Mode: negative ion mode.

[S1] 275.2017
peak(59.014, 7) C2H3O2-; peak(111.077, 5); peak(182.919, 5); peak(191.144, 5) C13H19O- (loss of C5H8O); peak(231.212, 100) C17H27- (loss of CO2); peak(232.216, 8); peak(275.201, 51) C18H27O2- (precursor)
The ion is C18H27O2-. Class: Fatty Acyls. Estimated probability 1.00. CE 27.5.

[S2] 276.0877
peak(59.014, 3); peak(67.019, 4) C4H3O-; peak(69.035, 4); peak(71.014, 4); peak(85.030, 12) C4H5O2-; peak(97.030, 5) C5H5O2-; peak(119.050, 10) C8H7O-; peak(135.045, 4) C8H7O2-; peak(140.051, 3); peak(144.046, 3); peak(147.045, 100) C9H7O2-; peak(148.049, 4); peak(158.061, 10) C10H8NO-; peak(161.061, 3)
Tentative composition C14H14NO5-. Estimated probability 0.69. CE 27.5.

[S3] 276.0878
peak(69.034, 3); peak(71.014, 3); peak(85.030, 9) C4H5O2-; peak(97.029, 4); peak(119.050, 10) C8H7O-; peak(135.045, 3); peak(140.051, 3); peak(147.045, 100) C9H7O2-; peak(148.048, 4); peak(158.061, 12) C10H8NO-
Tentative composition C14H14NO5-. Estimated probability 0.69. CE 27.5.

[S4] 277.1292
peak(59.014, 100) C2H3O2-; peak(71.014, 8) C3H3O2-; peak(73.029, 4); peak(85.030, 5) C4H5O2-; peak(101.024, 9) C4H5O3-; peak(113.024, 4); peak(131.071, 6) C6H11O3-; peak(161.045, 4); peak(235.119, 11) C10H19O6- (loss of C2H2O); peak(277.131, 7) C12H21O7- (precursor)
Likely formula C12H22O7 ([M-H]-, ion C12H21O7-). Estimated probability 0.96. CE 27.5.

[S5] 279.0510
peak(59.014, 9) C2H3O2-; peak(87.009, 10) C3H3O3-; peak(103.004, 5) C3H3O4-; peak(112.988, 10) C4HO4-; peak(147.045, 100) C9H7O2-; peak(148.049, 5)
Likely formula C13H12O7 ([M-H]-, ion C13H11O7-). Class: Cinnamic acids and derivatives. Estimated probability 0.96. CE 27.5.
Candidates for C13H12O7 [M-H]-, with the chance of each: 0.17 O=C(C=Cc1ccccc1)OC(=O)C(O)C(O)C(=O)O | 0.03 2-hydroxy-3-(3-phenylprop-2-enoyloxy)butanedioic acid, O=C(C=Cc1ccccc1)OC(C(=O)O)C(O)C(=O)O (in silico) | 0.80 none of these

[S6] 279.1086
peak(58.006, 4); peak(59.014, 100) C2H3O2-; peak(71.014, 56) C3H3O2-; peak(71.050, 4); peak(72.993, 5) C2HO3-; peak(85.030, 11) C4H5O2-; peak(89.024, 63) C3H5O3-; peak(99.045, 10) C5H7O2-; peak(101.025, 33) C4H5O3-; peak(113.025, 21) C5H5O3-; peak(117.056, 14) C5H9O3-; peak(119.035, 30) C4H7O4-; peak(279.108, 86) C11H19O8- (precursor)
Likely formula C11H20O8 ([M-H]-, ion C11H19O8-). Estimated probability 0.98. CE 27.5.

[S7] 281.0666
peak(73.030, 6) C3H5O2-; peak(75.009, 5) C2H3O3-; peak(87.009, 8) C3H3O3-; peak(117.019, 13) C4H5O4-; peak(119.050, 59) C8H7O-; peak(135.030, 12) C4H7O5-; peak(163.040, 100) C9H7O3-; peak(164.044, 5)
Likely formula C13H14O7 ([M-H]-, ion C13H13O7-). Class: Cinnamic acids and derivatives. Estimated probability 0.99. CE 27.5.
Candidates for C13H14O7 [M-H]-, with the chance of each: 0.06 O=C(C=Cc1ccc(O)cc1)OC(C(=O)O)C(O)CO (in silico) | 0.05 O=C(C=Cc1ccc(O)cc1)OC(CO)C(O)C(=O)O (in silico) | 0.04 O=C(C=Cc1ccc(O)cc1)OCC(O)C(O)C(=O)O (in silico) | 0.85 none of these

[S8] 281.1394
peak(59.014, 100) C2H3O2-; peak(87.009, 20) C3H3O3-; peak(119.050, 5) C8H7O-; peak(161.097, 27) C11H13O-; peak(163.040, 5) C9H7O3-; peak(187.113, 51) C13H15O- (loss of C2H6O4); peak(189.091, 7); peak(202.009, 6); peak(205.123, 5) C13H17O2- (loss of C2H4O3); peak(209.061, 9); peak(219.139, 15) C14H19O2- (loss of CH2O3); peak(237.056, 6); peak(266.058, 35); peak(281.139, 10) C15H21O5- (precursor)
Likely formula C15H22O5 ([M-H]-, ion C15H21O5-). Estimated probability 0.94. CE 27.5.

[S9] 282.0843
peak(107.036, 4) C4H3N4-; peak(108.020, 7) C4H2N3O-; peak(126.031, 6) C4H4N3O2-; peak(133.016, 28); peak(150.042, 100) C5H4N5O-; peak(282.084, 26) C10H12N5O5- (precursor)
[M-H]- of Guanosine (C10H13N5O5); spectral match. N=c1nc(O)c2ncn(C3OC(CO)C(O)C3O)c2[nH]1. (Nucleosides, nucleotides, and analogues / Purine nucleosides). CE 27.5.

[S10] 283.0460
peak(59.014, 6) C2H3O2-; peak(71.014, 25) C3H3O2-; peak(75.009, 28) C2H3O3-; peak(85.030, 20) C4H5O2-; peak(91.019, 10); peak(109.029, 10) C6H5O2-; peak(113.025, 7) C5H5O3-; peak(115.004, 8) C4H3O4-; peak(123.045, 33) C7H7O2-; peak(152.012, 7); peak(167.035, 100) C8H7O4-; peak(174.032, 6); peak(240.043, 7); peak(255.066, 10)
Likely formula C12H12O8 ([M-H]-, ion C12H11O8-). Class: Benzene and substituted derivatives. Estimated probability 0.91. CE 27.5.
Candidates for C12H12O8 [M-H]-, with the chance of each: 0.21 COc1cc(C(=O)OC(CC(=O)O)C(=O)O)ccc1O (in silico) | 0.79 none of these

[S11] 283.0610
peak(109.030, 49) C6H5O2-; peak(133.030, 12) C8H5O2-; peak(145.030, 17) C9H5O2-; peak(173.024, 21); peak(174.032, 40) C10H6O3-•; peak(209.061, 12) C14H9O2- (loss of C2H2O3); peak(226.064, 5) C14H10O3-•; peak(227.071, 12) C14H11O3- (loss of C2O2); peak(237.056, 21) C15H9O3- (loss of CH2O2); peak(253.050, 8) C15H9O4- (loss of CH2O); peak(254.058, 17) C15H10O4-•; peak(255.066, 35) C15H11O4- (loss of CO); peak(265.051, 7) C16H9O4- (loss of H2O); peak(283.061, 100) C16H11O5- (precursor)
The ion is C16H11O5-. Estimated probability 1.00. CE 27.5.

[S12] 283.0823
peak(93.035, 80) C6H5O-; peak(137.025, 100) C7H5O3-; peak(138.028, 4)
Likely formula C13H16O7 ([M-H]-, ion C13H15O7-). Estimated probability 0.98. CE 27.5.
Candidates for C13H16O7 [M-H]-, with the chance of each: 0.30 4-Hydroxybenzoyl alpha-rhamnopyranoside, CC1OC(OC(=O)c2ccc(O)cc2)C(O)C(O)C1O | 0.06 1-O-(2-Carboxyphenyl)-a-rhamnoside, CC1OC(Oc2ccccc2C(=O)O)C(O)C(O)C1O | 0.64 none of these

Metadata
Species named by the depositors: Perilla frutescens
Acquired on: Q Exactive
Data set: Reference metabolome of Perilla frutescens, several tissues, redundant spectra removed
